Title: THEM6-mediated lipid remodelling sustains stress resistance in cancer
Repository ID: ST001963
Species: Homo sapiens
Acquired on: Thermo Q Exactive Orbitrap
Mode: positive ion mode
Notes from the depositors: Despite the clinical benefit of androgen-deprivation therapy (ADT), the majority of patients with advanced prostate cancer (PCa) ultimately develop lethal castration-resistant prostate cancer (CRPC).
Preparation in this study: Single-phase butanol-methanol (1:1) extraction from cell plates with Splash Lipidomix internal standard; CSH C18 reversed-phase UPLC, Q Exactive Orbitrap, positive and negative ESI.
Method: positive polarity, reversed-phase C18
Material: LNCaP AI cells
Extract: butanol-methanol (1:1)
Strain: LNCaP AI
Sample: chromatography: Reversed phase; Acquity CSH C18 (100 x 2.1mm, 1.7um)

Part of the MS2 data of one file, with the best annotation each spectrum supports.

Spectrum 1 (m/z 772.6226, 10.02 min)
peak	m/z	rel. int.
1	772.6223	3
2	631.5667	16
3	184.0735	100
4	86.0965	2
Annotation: Lipid PC O-36:2 (C44H86NO7P, [M+H]+); chains and positions are not fixed.
Peak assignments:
- m/z 772.6223 C44H87NO7P+ precursor
- m/z 631.5667 C41H75O4+
- m/z 184.0735 C5H15NO4P+

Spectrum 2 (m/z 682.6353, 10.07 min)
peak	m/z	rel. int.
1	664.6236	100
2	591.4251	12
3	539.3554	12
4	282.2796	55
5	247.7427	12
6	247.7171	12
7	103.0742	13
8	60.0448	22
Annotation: C42H84NO5+; most likely C42H83NO5 as [M+H]+. No structure assigned. Likely class: Sphingolipids.
Peak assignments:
- m/z 664.6236 C42H82NO4+ loss of H2O
- m/z 282.2796 C18H36NO+
- m/z 60.0448 C2H6NO+

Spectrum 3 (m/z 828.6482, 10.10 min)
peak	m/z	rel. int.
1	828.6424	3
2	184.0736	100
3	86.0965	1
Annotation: Ion formula probably C47H91NO8P+.
Peak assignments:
- m/z 828.6424 C47H91NO8P+ precursor
- m/z 184.0736 C5H15NO4P+

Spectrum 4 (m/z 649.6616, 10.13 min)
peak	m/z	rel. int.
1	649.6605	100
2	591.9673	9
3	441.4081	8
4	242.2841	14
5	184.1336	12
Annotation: Composition C42H85N2O2+; not identified further. Likely class: Fatty Acyls.
Peak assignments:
- m/z 649.6605 C42H85N2O2+ precursor
- m/z 242.2841 C16H36N+
- m/z 184.1336 C10H18NO2+
Ranked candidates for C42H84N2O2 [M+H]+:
- N,N'-dihexadecyldecanediamide, CCCCCCCCCCCCCCCCNC(=O)CCCCCCCCC(=O)NCCCCCCCCCCCCCCCC: 0.12
- 3-tert-butyl-N,N,N',N'-tetrakis(2-ethylhexyl)hexanediamide, CCCCC(CC)CN(CC(CC)CCCC)C(=O)CCC(CC(=O)N(CC(CC)CCCC)CC(CC)CCCC)C(C)(C)C: 0.05
- N,N'-dihexadecyl-4-propylheptanediamide, CCCCCCCCCCCCCCCCNC(=O)CCC(CCC)CCC(=O)NCCCCCCCCCCCCCCCC: 0.05
- N,N,N',N'-tetrakis(2-ethylhexyl)decanediamide, CCCCC(CC)CN(CC(CC)CCCC)C(=O)CCCCCCCCC(=O)N(CC(CC)CCCC)CC(CC)CCCC: 0.03
- something else: 0.75

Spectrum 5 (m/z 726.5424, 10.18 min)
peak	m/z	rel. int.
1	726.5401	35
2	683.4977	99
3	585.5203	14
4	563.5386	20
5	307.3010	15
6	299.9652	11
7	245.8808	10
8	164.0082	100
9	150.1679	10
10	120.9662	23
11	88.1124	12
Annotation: C39H78NNaO7P+; most likely C39H78NO7P as [M+Na]+. No structure assigned. Likely class: Glycerophospholipids.
Peak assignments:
- m/z 726.5401 C39H78NNaO7P+ precursor
- m/z 683.4977 C37H73NaO7P+ loss of C2H5N
- m/z 585.5203 C37H70NaO3+
- m/z 307.3010 C21H39O+
- m/z 164.0082 C2H8NNaO4P+
- m/z 88.1124 C5H14N+

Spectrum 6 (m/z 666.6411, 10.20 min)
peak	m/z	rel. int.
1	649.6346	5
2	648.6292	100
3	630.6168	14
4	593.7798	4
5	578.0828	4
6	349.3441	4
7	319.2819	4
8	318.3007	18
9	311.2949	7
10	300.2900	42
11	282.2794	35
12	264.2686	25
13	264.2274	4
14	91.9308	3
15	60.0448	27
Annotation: Composition C42H84NO4+; not identified further. Likely class: Sphingolipids.
Peak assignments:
- m/z 648.6292 C42H82NO3+ loss of H2O
- m/z 630.6168 C42H80NO2+ loss of 2 H2O
- m/z 318.3007 C18H40NO3+
- m/z 311.2949 C20H39O2+
- m/z 300.2900 C18H38NO2+
- m/z 282.2794 C18H36NO+
- m/z 264.2686 C18H34N+
- m/z 60.0448 C2H6NO+

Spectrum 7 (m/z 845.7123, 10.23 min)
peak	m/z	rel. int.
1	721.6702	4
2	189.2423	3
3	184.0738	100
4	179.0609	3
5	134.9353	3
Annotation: Composition C48H98N2O7P+; not identified further. Likely class: Glycerophospholipids.
Peak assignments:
- m/z 184.0738 C5H15NO4P+

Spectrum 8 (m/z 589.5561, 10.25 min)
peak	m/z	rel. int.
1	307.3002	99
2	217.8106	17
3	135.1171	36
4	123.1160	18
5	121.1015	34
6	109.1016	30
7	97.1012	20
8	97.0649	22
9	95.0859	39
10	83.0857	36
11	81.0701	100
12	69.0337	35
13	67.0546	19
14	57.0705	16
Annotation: Ion formula probably C39H73O3+.
Peak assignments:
- m/z 307.3002 C21H39O+
- m/z 135.1171 C10H15+
- m/z 121.1015 C9H13+
- m/z 109.1016 C8H13+
- m/z 97.1012 C7H13+
- m/z 97.0649 C6H9O+
- m/z 95.0859 C7H11+
- m/z 83.0857 C6H11+
- m/z 81.0701 C6H9+
- m/z 69.0337 C4H5O+
- m/z 67.0546 C5H7+
- m/z 57.0705 C4H9+
